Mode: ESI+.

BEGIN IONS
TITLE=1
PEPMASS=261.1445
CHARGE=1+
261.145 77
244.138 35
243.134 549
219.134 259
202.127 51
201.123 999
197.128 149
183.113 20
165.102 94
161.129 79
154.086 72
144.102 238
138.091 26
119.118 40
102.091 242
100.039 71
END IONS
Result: Likely formula C11H20N2O5 ([M+H]+, ion C11H21N2O5+). Estimated probability 0.99. Elutes at 1.5 min.
Structure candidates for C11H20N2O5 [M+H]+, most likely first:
- CC(=O)N(O)CCCCCNC(=O)CCC(=O)O (in silico), p=20%
- not listed, p=80%
Peaks:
- 261.145 C11H21N2O5+ (precursor)
- 243.134 C11H19N2O4+ (loss of H2O)
- 219.134 C9H19N2O4+ (loss of C2H2O)
- 197.128 C10H17N2O2+ (loss of CH2O2 + H2O)
- 165.102 C9H13N2O+ (loss of C2H8O4)
- 161.129 C7H17N2O2+ (loss of C4H4O3)
- 154.086 C8H12NO2+ (loss of C3H9NO3)
- 144.102 C7H14NO2+ (loss of C4H7NO3)
- 119.118 C5H15N2O+ (loss of C6H6O4)
- 102.091 C5H12NO+ (loss of C6H9NO4)
- 100.039 C4H6NO2+ (loss of C7H15NO3)

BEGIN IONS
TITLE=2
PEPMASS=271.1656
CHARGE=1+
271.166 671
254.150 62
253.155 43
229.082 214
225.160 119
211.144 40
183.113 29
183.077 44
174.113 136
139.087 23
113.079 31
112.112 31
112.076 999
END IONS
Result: Likely formula C13H22N2O4 ([M+H]+, ion C13H23N2O4+). Class: Carboxylic acids and derivatives. Estimated probability 0.98. Elutes at 1.6 min.
Peaks:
- 271.166 C13H23N2O4+ (precursor)
- 253.155 C13H21N2O3+ (loss of H2O)
- 225.160 C12H21N2O2+ (loss of CH2O2)
- 211.144 C11H19N2O2+ (loss of C2H4O2)
- 183.077 C8H11N2O3+ (loss of C5H12O)
- 174.113 C8H16NO3+ (loss of C5H7NO)
- 112.076 C6H10NO+ (loss of C7H13NO3)

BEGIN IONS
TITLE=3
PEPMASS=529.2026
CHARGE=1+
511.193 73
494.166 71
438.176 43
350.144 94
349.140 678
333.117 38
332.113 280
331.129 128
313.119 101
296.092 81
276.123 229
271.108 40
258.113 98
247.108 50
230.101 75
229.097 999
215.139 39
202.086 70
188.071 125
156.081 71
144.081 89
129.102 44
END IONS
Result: Likely formula C23H32N2O12 ([M+H]+, ion C23H33N2O12+). Estimated probability 0.98. Elutes at 0.9 min.
Peaks:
- 511.193 C23H31N2O11+ (loss of H2O)
- 494.166 C23H28NO11+ (loss of H2O + NH3)
- 438.176 C21H28NO9+ (loss of C2H5NO3)
- 349.140 C17H21N2O6+ (loss of C6H12O6)
- 332.113 C17H18NO6+ (loss of C6H15NO6)
- 331.129 C17H19N2O5+ (loss of C6H14O7)
- 276.123 C15H18NO4+
- 258.113 C15H16NO3+
- 247.108 C13H15N2O3+
- 229.097 C13H13N2O2+
- 202.086 C12H12NO2+
- 188.071 C11H10NO2+
- 156.081 C11H10N+
- 144.081 C10H10N+
- 129.102 C6H13N2O+

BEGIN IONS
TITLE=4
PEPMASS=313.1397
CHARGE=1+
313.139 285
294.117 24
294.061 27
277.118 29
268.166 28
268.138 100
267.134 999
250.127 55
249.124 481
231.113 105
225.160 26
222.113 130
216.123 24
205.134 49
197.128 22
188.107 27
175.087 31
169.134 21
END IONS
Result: Likely formula C14H20N2O6 ([M+H]+, ion C14H21N2O6+). Estimated probability 0.96. Elutes at 1.1 min.
Peaks:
- 313.139 C14H21N2O6+ (precursor)
- 267.134 C13H19N2O4+ (loss of CH2O2)
- 249.124 C13H17N2O3+ (loss of CH2O2 + H2O)
- 231.113 C13H15N2O2+ (loss of CH6O4)
- 222.113 C12H16NO3+ (loss of C2H5NO3)
- 205.134 C12H17N2O+ (loss of C2H4O5)

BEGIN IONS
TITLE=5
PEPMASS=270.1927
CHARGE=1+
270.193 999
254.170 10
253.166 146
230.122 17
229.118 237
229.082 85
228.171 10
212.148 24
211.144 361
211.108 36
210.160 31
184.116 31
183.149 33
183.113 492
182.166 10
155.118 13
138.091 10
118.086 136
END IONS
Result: Likely formula C12H23N5O2 ([M+H]+, ion C12H24N5O2+). Estimated probability 0.96. Elutes at 1.0 min.
Structure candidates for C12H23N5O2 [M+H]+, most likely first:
- cyclo(L-Leu-Arg), CC(C)CC1NC(=O)C(CCCNC(=N)N)NC1=O, p=50%
- CCC(C)C1NC(=O)C(CCCNC(=N)N)NC1=O (in silico), p=6%
- not listed, p=44%
Peaks:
- 270.193 C12H24N5O2+ (precursor)
- 253.166 C12H21N4O2+ (loss of NH3)
- 211.144 C11H19N2O2+ (loss of CH5N3)
- 210.160 C11H20N3O+ (loss of CH4N2O)
- 183.149 C10H19N2O+ (loss of C2H5N3O)
- 183.113 C9H15N2O2+ (loss of C3H9N3)
- 118.086 C5H12NO2+ (loss of C7H12N4)

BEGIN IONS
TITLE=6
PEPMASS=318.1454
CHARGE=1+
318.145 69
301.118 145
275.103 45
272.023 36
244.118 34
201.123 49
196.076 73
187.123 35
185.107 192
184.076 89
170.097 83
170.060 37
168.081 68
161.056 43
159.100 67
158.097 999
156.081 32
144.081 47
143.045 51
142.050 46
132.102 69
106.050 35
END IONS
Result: Likely formula C16H19N3O4 ([M+H]+, ion C16H20N3O4+). Class: Harmala alkaloids. Estimated probability 0.99. Elutes at 1.3 min.
Structure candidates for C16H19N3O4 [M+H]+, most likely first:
- CC1NC(C(=O)NC(CO)C(=O)O)Cc2c1[nH]c1ccccc21 (in silico), p=14%
- not listed, p=86%
Peaks:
- 318.145 C16H20N3O4+ (precursor)
- 301.118 C16H17N2O4+ (loss of NH3)
- 275.103 C14H15N2O4+ (loss of C2H5N)
- 196.076 C13H10NO+ (loss of C3H10N2O3)
- 185.107 C12H13N2+ (loss of C4H7NO4)
- 184.076 C12H10NO+ (loss of C4H10N2O3)
- 170.097 C12H12N+ (loss of C4H8N2O4)
- 168.081 C12H10N+ (loss of C4H10N2O4)
- 161.056 C5H9N2O4+ (loss of C11H11N)
- 158.097 C11H12N+ (loss of C5H8N2O4)
- 144.081 C10H10N+ (loss of C6H10N2O4)
- 143.045 C5H7N2O3+ (loss of C11H13NO)
- 142.050 C6H8NO3+ (loss of C10H12N2O)
- 132.102 C6H14NO2+ (loss of C10H6N2O2)

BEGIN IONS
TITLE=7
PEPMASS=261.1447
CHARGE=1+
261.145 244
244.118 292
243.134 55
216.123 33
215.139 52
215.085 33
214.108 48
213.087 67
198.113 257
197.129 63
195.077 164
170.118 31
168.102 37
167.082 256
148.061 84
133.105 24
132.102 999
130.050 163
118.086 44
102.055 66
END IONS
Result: The ion is C11H21N2O5+. Estimated probability 1.00. Elutes at 1.0 min.
Peaks:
- 261.145 C11H21N2O5+ (precursor)
- 244.118 C11H18NO5+ (loss of NH3)
- 243.134 C11H19N2O4+ (loss of H2O)
- 215.139 C10H19N2O3+ (loss of CH2O2)
- 214.108 C10H16NO4+ (loss of CH5NO)
- 213.087 C9H13N2O4+ (loss of C2H8O)
- 198.113 C10H16NO3+ (loss of CH5NO2)
- 197.129 C10H17N2O2+ (loss of CH2O2 + H2O)
- 195.077 C9H11N2O3+ (loss of C2H10O2)
- 167.082 C8H11N2O2+ (loss of C3H10O3)
- 148.061 C5H10NO4+ (loss of C6H11NO)
- 132.102 C6H14NO2+ (loss of C5H7NO3)
- 130.050 C5H8NO3+ (loss of C6H13NO2)
- 118.086 C5H12NO2+ (loss of C6H9NO3)
- 102.055 C4H8NO2+ (loss of C7H13NO3)

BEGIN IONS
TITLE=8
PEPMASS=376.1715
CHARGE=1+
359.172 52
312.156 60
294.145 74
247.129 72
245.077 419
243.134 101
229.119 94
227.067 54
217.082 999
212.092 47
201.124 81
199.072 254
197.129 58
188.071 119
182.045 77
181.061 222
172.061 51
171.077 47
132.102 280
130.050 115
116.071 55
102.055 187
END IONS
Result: Likely formula C15H25N3O8 ([M+H]+, ion C15H26N3O8+). Estimated probability 0.96. Elutes at 1.1 min.
Peaks:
- 312.156 C14H22N3O5+ (loss of CH2O2 + H2O)
- 294.145 C14H20N3O4+ (loss of CH6O4)
- 247.129 C10H19N2O5+ (loss of C5H7NO3)
- 245.077 C9H13N2O6+ (loss of C6H13NO2)
- 243.134 C11H19N2O4+ (loss of C4H7NO4)
- 229.119 C10H17N2O4+ (loss of C5H9NO4)
- 227.067 C9H11N2O5+ (loss of C6H15NO3)
- 217.082 C8H13N2O5+ (loss of C7H13NO3)
- 212.092 C10H14NO4+ (loss of C5H12N2O4)
- 199.072 C8H11N2O4+ (loss of C7H15NO4)
- 197.129 C10H17N2O2+ (loss of C5H9NO6)
- 188.071 C11H10NO2+ (loss of C4H16N2O6)
- 182.045 C8H8NO4+ (loss of C7H18N2O4)
- 181.061 C8H9N2O3+ (loss of C7H17NO5)
- 172.061 C7H10NO4+
- 171.077 C7H11N2O3+
- 132.102 C6H14NO2+
- 130.050 C5H8NO3+
- 116.071 C5H10NO2+
- 102.055 C4H8NO2+

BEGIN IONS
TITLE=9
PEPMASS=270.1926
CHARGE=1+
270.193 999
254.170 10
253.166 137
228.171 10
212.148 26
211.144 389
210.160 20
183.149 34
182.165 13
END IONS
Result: Likely formula C12H23N5O2 ([M+H]+, ion C12H24N5O2+). Estimated probability 0.99. Elutes at 0.8 min.
Structure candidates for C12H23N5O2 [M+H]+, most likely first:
- cyclo(L-Leu-Arg), CC(C)CC1NC(=O)C(CCCNC(=N)N)NC1=O, p=43%
- CCC(C)C1NC(=O)C(CCCNC(=N)N)NC1=O (in silico), p=4%
- not listed, p=53%
Peaks:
- 270.193 C12H24N5O2+ (precursor)
- 253.166 C12H21N4O2+ (loss of NH3)
- 211.144 C11H19N2O2+ (loss of CH5N3)
- 210.160 C11H20N3O+ (loss of CH4N2O)
- 183.149 C10H19N2O+ (loss of C2H5N3O)

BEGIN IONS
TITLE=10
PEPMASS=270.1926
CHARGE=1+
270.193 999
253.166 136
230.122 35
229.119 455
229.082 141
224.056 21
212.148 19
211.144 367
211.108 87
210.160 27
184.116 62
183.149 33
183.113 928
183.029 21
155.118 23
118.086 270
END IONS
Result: Likely formula C12H23N5O2 ([M+H]+, ion C12H24N5O2+). Class: Carboxylic acids and derivatives. Estimated probability 0.96. Elutes at 0.9 min.
Structure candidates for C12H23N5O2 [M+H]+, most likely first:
- cyclo(L-Leu-Arg), CC(C)CC1NC(=O)C(CCCNC(=N)N)NC1=O, p=50%
- CCC(C)C1NC(=O)C(CCCNC(=N)N)NC1=O (in silico), p=6%
- not listed, p=44%
Peaks:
- 270.193 C12H24N5O2+ (precursor)
- 253.166 C12H21N4O2+ (loss of NH3)
- 211.144 C11H19N2O2+ (loss of CH5N3)
- 183.113 C9H15N2O2+ (loss of C3H9N3)
- 118.086 C5H12NO2+ (loss of C7H12N4)

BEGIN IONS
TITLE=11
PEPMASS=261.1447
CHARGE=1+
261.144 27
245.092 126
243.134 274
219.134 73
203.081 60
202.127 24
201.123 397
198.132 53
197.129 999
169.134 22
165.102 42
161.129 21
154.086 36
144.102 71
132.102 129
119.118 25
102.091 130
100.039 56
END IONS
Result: Likely formula C11H20N2O5 ([M+H]+, ion C11H21N2O5+). Estimated probability 0.97. Elutes at 1.4 min.
Structure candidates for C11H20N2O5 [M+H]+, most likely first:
- CC(=O)N(O)CCCCCNC(=O)CCC(=O)O (in silico), p=20%
- not listed, p=80%
Peaks:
- 261.144 C11H21N2O5+ (precursor)
- 243.134 C11H19N2O4+ (loss of H2O)
- 219.134 C9H19N2O4+ (loss of C2H2O)
- 197.129 C10H17N2O2+ (loss of CH2O2 + H2O)
- 165.102 C9H13N2O+ (loss of C2H8O4)
- 144.102 C7H14NO2+ (loss of C4H7NO3)
- 132.102 C6H14NO2+ (loss of C5H7NO3)
- 102.091 C5H12NO+ (loss of C6H9NO4)
- 100.039 C4H6NO2+ (loss of C7H15NO3)

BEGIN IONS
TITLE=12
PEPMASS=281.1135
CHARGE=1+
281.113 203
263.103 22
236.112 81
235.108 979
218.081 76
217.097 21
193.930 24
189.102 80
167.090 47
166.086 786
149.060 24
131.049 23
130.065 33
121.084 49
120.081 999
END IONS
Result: Formula C13H16N2O5, ion [M+H]+. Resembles Asp-Phe (OC(=O)C(Cc1ccccc1)NC(=O)C(N)CC(=O)O) but not peak for peak; possibly an isomer. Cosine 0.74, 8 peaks. Elutes at 1.2 min.
Peaks:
- 281.113 C13H17N2O5+ (precursor)
- 235.108 C12H15N2O3+ (loss of CH2O2)
- 217.097 C12H13N2O2+ (loss of CH2O2 + H2O)
- 166.086 C9H12NO2+ (loss of C4H5NO3)
- 149.060 C9H9O2+ (loss of C4H8N2O3)
- 131.049 C9H7O+ (loss of C4H10N2O4)
- 130.065 C9H8N+ (loss of C4H9NO5)
- 120.081 C8H10N+ (loss of C5H7NO5)

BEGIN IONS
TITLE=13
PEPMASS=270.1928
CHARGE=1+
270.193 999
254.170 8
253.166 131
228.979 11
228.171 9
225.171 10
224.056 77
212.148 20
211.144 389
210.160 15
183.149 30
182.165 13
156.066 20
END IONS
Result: Likely formula C12H23N5O2 ([M+H]+, ion C12H24N5O2+). Estimated probability 0.99. Elutes at 0.7 min.
Structure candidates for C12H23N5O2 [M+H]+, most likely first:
- cyclo(L-Leu-Arg), CC(C)CC1NC(=O)C(CCCNC(=N)N)NC1=O, p=43%
- CCC(C)C1NC(=O)C(CCCNC(=N)N)NC1=O (in silico), p=4%
- not listed, p=53%
Peaks:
- 270.193 C12H24N5O2+ (precursor)
- 253.166 C12H21N4O2+ (loss of NH3)
- 211.144 C11H19N2O2+ (loss of CH5N3)
- 183.149 C10H19N2O+ (loss of C2H5N3O)

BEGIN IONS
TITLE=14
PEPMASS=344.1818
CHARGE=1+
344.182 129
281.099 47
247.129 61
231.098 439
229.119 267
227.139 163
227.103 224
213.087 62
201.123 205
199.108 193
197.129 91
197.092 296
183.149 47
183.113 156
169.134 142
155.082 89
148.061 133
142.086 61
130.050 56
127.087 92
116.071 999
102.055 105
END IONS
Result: Likely formula C15H25N3O6 ([M+H]+, ion C15H26N3O6+). Estimated probability 0.98. Elutes at 0.8 min.
Peaks:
- 344.182 C15H26N3O6+ (precursor)
- 247.129 C10H19N2O5+ (loss of C5H7NO)
- 231.098 C9H15N2O5+ (loss of C6H11NO)
- 229.119 C10H17N2O4+ (loss of C5H9NO2)
- 227.139 C11H19N2O3+ (loss of C4H7NO3)
- 227.103 C10H15N2O4+ (loss of C5H11NO2)
- 213.087 C9H13N2O4+ (loss of C6H13NO2)
- 199.108 C9H15N2O3+ (loss of C6H11NO3)
- 197.129 C10H17N2O2+ (loss of C5H9NO4)
- 197.092 C9H13N2O3+ (loss of C6H13NO3)
- 183.149 C10H19N2O+ (loss of C5H7NO5)
- 183.113 C9H15N2O2+ (loss of C6H11NO4)
- 169.134 C9H17N2O+ (loss of C6H9NO5)
- 155.082 C7H11N2O2+ (loss of C8H15NO4)
- 148.061 C5H10NO4+ (loss of C10H16N2O2)
- 142.086 C7H12NO2+
- 130.050 C5H8NO3+
- 127.087 C6H11N2O+
- 116.071 C5H10NO2+
- 102.055 C4H8NO2+

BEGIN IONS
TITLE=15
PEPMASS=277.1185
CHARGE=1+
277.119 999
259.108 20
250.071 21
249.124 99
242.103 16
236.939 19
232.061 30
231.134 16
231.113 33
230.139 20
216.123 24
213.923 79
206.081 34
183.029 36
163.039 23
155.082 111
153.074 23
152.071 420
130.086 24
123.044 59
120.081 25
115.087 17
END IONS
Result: The ion is C14H17N2O4+. Estimated probability 1.00. Elutes at 0.9 min.
Peaks:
- 277.119 C14H17N2O4+ (precursor)
- 259.108 C14H15N2O3+ (loss of H2O)
- 249.124 C13H17N2O3+ (loss of CO)
- 232.061 C12H10NO4+ (loss of C2H7N)
- 231.113 C13H15N2O2+ (loss of CH2O2)
- 206.081 C11H12NO3+ (loss of C3H5NO)
- 163.039 C9H7O3+ (loss of C5H10N2O)
- 155.082 C7H11N2O2+ (loss of C7H6O2)
- 152.071 C8H10NO2+ (loss of C6H7NO2)
- 130.086 C6H12NO2+ (loss of C8H5NO2)
- 123.044 C7H7O2+ (loss of C7H10N2O2)
- 120.081 C8H10N+ (loss of C6H7NO4)

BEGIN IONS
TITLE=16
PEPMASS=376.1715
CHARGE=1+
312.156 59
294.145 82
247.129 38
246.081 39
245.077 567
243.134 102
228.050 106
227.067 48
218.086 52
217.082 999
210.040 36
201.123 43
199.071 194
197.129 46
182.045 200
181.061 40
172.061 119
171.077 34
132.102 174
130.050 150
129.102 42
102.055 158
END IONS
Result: Likely formula C15H25N3O8 ([M+H]+, ion C15H26N3O8+). Estimated probability 1.00. Elutes at 1.3 min.
Peaks:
- 312.156 C14H22N3O5+ (loss of CH2O2 + H2O)
- 294.145 C14H20N3O4+ (loss of CH6O4)
- 245.077 C9H13N2O6+ (loss of C6H13NO2)
- 243.134 C11H19N2O4+ (loss of C4H7NO4)
- 228.050 C9H10NO6+ (loss of C6H16N2O2)
- 227.067 C9H11N2O5+ (loss of C6H15NO3)
- 217.082 C8H13N2O5+ (loss of C7H13NO3)
- 199.071 C8H11N2O4+ (loss of C7H15NO4)
- 197.129 C10H17N2O2+ (loss of C5H9NO6)
- 182.045 C8H8NO4+ (loss of C7H18N2O4)
- 181.061 C8H9N2O3+ (loss of C7H17NO5)
- 172.061 C7H10NO4+
- 132.102 C6H14NO2+
- 130.050 C5H8NO3+
- 129.102 C6H13N2O+
- 102.055 C4H8NO2+

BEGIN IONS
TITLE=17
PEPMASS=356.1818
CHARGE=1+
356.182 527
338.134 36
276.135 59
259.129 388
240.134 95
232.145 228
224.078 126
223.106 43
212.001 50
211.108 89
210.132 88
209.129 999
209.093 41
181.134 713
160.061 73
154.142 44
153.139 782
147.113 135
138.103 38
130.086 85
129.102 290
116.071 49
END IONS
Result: Likely formula C16H25N3O6 ([M+H]+, ion C16H26N3O6+). Estimated probability 0.97. Elutes at 0.6 min.
Peaks:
- 356.182 C16H26N3O6+ (precursor)
- 276.135 C14H18N3O3+ (loss of C2H8O3)
- 259.129 C11H19N2O5+ (loss of C5H7NO)
- 240.134 C11H18N3O3+ (loss of C5H8O3)
- 232.145 C13H18N3O+ (loss of C3H8O5)
- 211.108 C10H15N2O3+ (loss of C6H11NO3)
- 209.129 C11H17N2O2+ (loss of C5H9NO4)
- 209.093 C10H13N2O3+ (loss of C6H13NO3)
- 181.134 C10H17N2O+ (loss of C6H9NO5)
- 160.061 C6H10NO4+ (loss of C10H16N2O2)
- 153.139 C9H17N2+
- 147.113 C6H15N2O2+
- 130.086 C6H12NO2+
- 129.102 C6H13N2O+
- 116.071 C5H10NO2+

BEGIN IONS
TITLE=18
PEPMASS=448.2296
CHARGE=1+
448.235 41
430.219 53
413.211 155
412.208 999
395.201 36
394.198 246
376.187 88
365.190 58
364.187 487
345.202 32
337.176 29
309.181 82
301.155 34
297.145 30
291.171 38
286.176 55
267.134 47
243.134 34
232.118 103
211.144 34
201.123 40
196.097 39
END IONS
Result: Likely formula C19H33N3O9 ([M+H]+, ion C19H34N3O9+). Class: Carboxylic acids and derivatives. Estimated probability 0.96. Elutes at 1.2 min.
Peaks:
- 430.219 C19H32N3O8+ (loss of H2O)
- 412.208 C19H30N3O7+ (loss of 2 H2O)
- 394.198 C19H28N3O6+ (loss of 3 H2O)
- 376.187 C19H26N3O5+ (loss of H8O4)
- 364.187 C18H26N3O5+ (loss of CH8O4)
- 309.181 C16H25N2O4+ (loss of C3H9NO5)
- 286.176 C13H24N3O4+ (loss of C6H10O5)
- 267.134 C13H19N2O4+ (loss of C6H15NO5)
- 232.118 C10H18NO5+

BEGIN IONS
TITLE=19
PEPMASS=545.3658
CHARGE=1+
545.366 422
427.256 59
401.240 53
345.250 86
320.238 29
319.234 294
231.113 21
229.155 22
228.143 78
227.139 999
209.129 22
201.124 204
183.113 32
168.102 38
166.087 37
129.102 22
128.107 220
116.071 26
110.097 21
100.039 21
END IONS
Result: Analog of deferoxamine (CC(=O)N(O)CCCCCNC(=O)CCC(=O)N(O)CCCCCNC(=O)CCC(=O)N(O)CCCCCN); mass difference -15.9949, -O. 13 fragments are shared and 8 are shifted. So [M+H]+ of C25H48N6O7. The scaffold is a hypothesis. Elutes at 1.9 min.
Peaks:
- 545.366 C25H49N6O7+ (precursor)
- 427.256 C20H35N4O6+ (loss of C5H14N2O)
- 401.240 C18H33N4O6+ (loss of C7H16N2O)
- 345.250 C16H33N4O4+
- 319.234 C14H31N4O4+
- 227.139 C11H19N2O3+
- 183.113 C9H15N2O2+
- 168.102 C9H14NO2+
- 166.087 C9H12NO2+
- 128.107 C7H14NO+
- 110.097 C7H12N+
- 100.039 C4H6NO2+

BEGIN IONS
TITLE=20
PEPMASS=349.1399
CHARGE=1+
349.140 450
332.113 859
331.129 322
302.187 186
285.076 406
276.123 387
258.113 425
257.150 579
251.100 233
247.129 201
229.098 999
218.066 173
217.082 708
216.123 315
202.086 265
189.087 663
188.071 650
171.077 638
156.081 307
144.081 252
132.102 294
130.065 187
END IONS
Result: The ion is C17H21N2O6+. Estimated probability 1.00. Elutes at 1.0 min.
Peaks:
- 349.140 C17H21N2O6+ (precursor)
- 332.113 C17H18NO6+ (loss of NH3)
- 331.129 C17H19N2O5+ (loss of H2O)
- 285.076 C16H13O5+ (loss of CH8N2O)
- 276.123 C15H18NO4+ (loss of C2H3NO2)
- 258.113 C15H16NO3+ (loss of C2H5NO3)
- 229.098 C13H13N2O2+ (loss of C4H8O4)
- 218.066 C8H12NO6+ (loss of C9H9N)
- 217.082 C8H13N2O5+ (loss of C9H8O)
- 202.086 C12H12NO2+ (loss of C5H9NO4)
- 189.087 C7H13N2O4+ (loss of C10H8O2)
- 188.071 C11H10NO2+ (loss of C6H11NO4)
- 171.077 C7H11N2O3+ (loss of C10H10O3)
- 156.081 C11H10N+ (loss of C6H11NO6)
- 144.081 C10H10N+
- 132.102 C6H14NO2+
- 130.065 C9H8N+

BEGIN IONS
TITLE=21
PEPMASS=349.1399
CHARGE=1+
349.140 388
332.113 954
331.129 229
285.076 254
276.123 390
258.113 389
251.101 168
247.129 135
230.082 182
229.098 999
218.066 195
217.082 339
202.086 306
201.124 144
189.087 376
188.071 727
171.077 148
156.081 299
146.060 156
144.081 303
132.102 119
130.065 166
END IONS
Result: The ion is C17H21N2O6+. Estimated probability 1.00. Elutes at 0.9 min.
Peaks:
- 349.140 C17H21N2O6+ (precursor)
- 332.113 C17H18NO6+ (loss of NH3)
- 331.129 C17H19N2O5+ (loss of H2O)
- 285.076 C16H13O5+ (loss of CH8N2O)
- 276.123 C15H18NO4+ (loss of C2H3NO2)
- 258.113 C15H16NO3+ (loss of C2H5NO3)
- 230.082 C13H12NO3+ (loss of C4H9NO3)
- 229.098 C13H13N2O2+ (loss of C4H8O4)
- 218.066 C8H12NO6+ (loss of C9H9N)
- 217.082 C8H13N2O5+ (loss of C9H8O)
- 202.086 C12H12NO2+ (loss of C5H9NO4)
- 189.087 C7H13N2O4+ (loss of C10H8O2)
- 188.071 C11H10NO2+ (loss of C6H11NO4)
- 171.077 C7H11N2O3+ (loss of C10H10O3)
- 156.081 C11H10N+ (loss of C6H11NO6)
- 146.060 C9H8NO+
- 144.081 C10H10N+
- 132.102 C6H14NO2+
- 130.065 C9H8N+

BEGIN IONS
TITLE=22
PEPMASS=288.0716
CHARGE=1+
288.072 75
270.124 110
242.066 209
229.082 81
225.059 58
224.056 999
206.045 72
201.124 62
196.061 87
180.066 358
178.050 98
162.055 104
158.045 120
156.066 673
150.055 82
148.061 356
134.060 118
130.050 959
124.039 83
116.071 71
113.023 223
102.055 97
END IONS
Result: The ion is C11H14NO8+. Estimated probability 1.00. Elutes at 1.6 min.
Peaks:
- 288.072 C11H14NO8+ (precursor)
- 242.066 C10H12NO6+ (loss of CH2O2)
- 224.056 C10H10NO5+ (loss of CH2O2 + H2O)
- 206.045 C10H8NO4+ (loss of CH6O4)
- 196.061 C9H10NO4+ (loss of C2H4O4)
- 180.066 C9H10NO3+ (loss of C2H4O5)
- 178.050 C9H8NO3+ (loss of C2H6O5)
- 162.055 C9H8NO2+ (loss of C2H6O6)
- 158.045 C6H8NO4+ (loss of C5H6O4)
- 156.066 C7H10NO3+ (loss of C4H4O5)
- 150.055 C8H8NO2+ (loss of C3H6O6)
- 148.061 C5H10NO4+ (loss of C6H4O4)
- 134.060 C8H8NO+ (loss of C3H6O7)
- 130.050 C5H8NO3+ (loss of C6H6O5)
- 124.039 C6H6NO2+ (loss of C5H8O6)
- 116.071 C5H10NO2+ (loss of C6H4O6)
- 113.023 C5H5O3+ (loss of C6H9NO5)
- 102.055 C4H8NO2+ (loss of C7H6O6)

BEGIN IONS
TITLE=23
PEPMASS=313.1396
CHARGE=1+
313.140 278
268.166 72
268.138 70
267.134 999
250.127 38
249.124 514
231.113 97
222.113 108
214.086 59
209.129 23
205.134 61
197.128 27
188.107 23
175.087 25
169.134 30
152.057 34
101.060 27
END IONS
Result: Likely formula C14H20N2O6 ([M+H]+, ion C14H21N2O6+). Estimated probability 0.97. Elutes at 1.3 min.
Peaks:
- 313.140 C14H21N2O6+ (precursor)
- 267.134 C13H19N2O4+ (loss of CH2O2)
- 249.124 C13H17N2O3+ (loss of CH2O2 + H2O)
- 231.113 C13H15N2O2+ (loss of CH6O4)
- 222.113 C12H16NO3+ (loss of C2H5NO3)
- 214.086 C13H12NO2+ (loss of CH9NO4)
- 205.134 C12H17N2O+ (loss of C2H4O5)

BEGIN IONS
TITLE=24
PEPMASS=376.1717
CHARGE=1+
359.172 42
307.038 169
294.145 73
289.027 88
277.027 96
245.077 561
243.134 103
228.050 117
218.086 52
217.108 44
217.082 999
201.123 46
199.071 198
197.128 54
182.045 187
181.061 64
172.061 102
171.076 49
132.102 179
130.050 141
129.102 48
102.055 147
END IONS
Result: Likely formula C15H25N3O8 ([M+H]+, ion C15H26N3O8+). Estimated probability 0.99. Elutes at 1.2 min.
Peaks:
- 294.145 C14H20N3O4+ (loss of CH6O4)
- 245.077 C9H13N2O6+ (loss of C6H13NO2)
- 243.134 C11H19N2O4+ (loss of C4H7NO4)
- 228.050 C9H10NO6+ (loss of C6H16N2O2)
- 217.108 C10H17O5+ (loss of C5H9N3O3)
- 217.082 C8H13N2O5+ (loss of C7H13NO3)
- 199.071 C8H11N2O4+ (loss of C7H15NO4)
- 197.128 C10H17N2O2+ (loss of C5H9NO6)
- 182.045 C8H8NO4+ (loss of C7H18N2O4)
- 181.061 C8H9N2O3+ (loss of C7H17NO5)
- 172.061 C7H10NO4+
- 171.076 C7H11N2O3+
- 132.102 C6H14NO2+
- 130.050 C5H8NO3+
- 129.102 C6H13N2O+
- 102.055 C4H8NO2+

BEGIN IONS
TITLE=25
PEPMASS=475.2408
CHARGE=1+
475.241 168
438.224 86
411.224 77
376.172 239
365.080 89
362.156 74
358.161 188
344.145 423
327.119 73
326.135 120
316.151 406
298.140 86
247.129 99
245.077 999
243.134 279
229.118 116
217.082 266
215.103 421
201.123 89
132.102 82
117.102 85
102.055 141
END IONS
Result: Likely formula C20H34N4O9 ([M+H]+, ion C20H35N4O9+). Estimated probability 0.98. Elutes at 1.8 min.
Peaks:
- 475.241 C20H35N4O9+ (precursor)
- 411.224 C19H31N4O6+ (loss of CH2O2 + H2O)
- 376.172 C15H26N3O8+ (loss of C5H9NO)
- 362.156 C14H24N3O8+ (loss of C6H11NO)
- 358.161 C15H24N3O7+ (loss of C5H11NO2)
- 344.145 C14H22N3O7+ (loss of C6H13NO2)
- 327.119 C14H19N2O7+ (loss of C6H16N2O2)
- 326.135 C14H20N3O6+ (loss of C6H15NO3)
- 316.151 C13H22N3O6+ (loss of C7H13NO3)
- 298.140 C13H20N3O5+ (loss of C7H15NO4)
- 247.129 C10H19N2O5+
- 245.077 C9H13N2O6+
- 243.134 C11H19N2O4+
- 229.118 C10H17N2O4+
- 217.082 C8H13N2O5+
- 215.103 C9H15N2O4+
- 132.102 C6H14NO2+
- 117.102 C5H13N2O+
- 102.055 C4H8NO2+

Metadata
Species: Streptomyces sp. BK340
MS platform: Q Exactive
Study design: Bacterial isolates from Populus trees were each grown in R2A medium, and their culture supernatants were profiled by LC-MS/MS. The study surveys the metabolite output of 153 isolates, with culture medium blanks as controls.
Material: culture supernatant
Medium: R2A
Method: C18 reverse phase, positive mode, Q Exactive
Extract: methanol-water (1:1)
Strain: Streptomyces sp. BK340
Project: Populus trees 153 microbial isolates
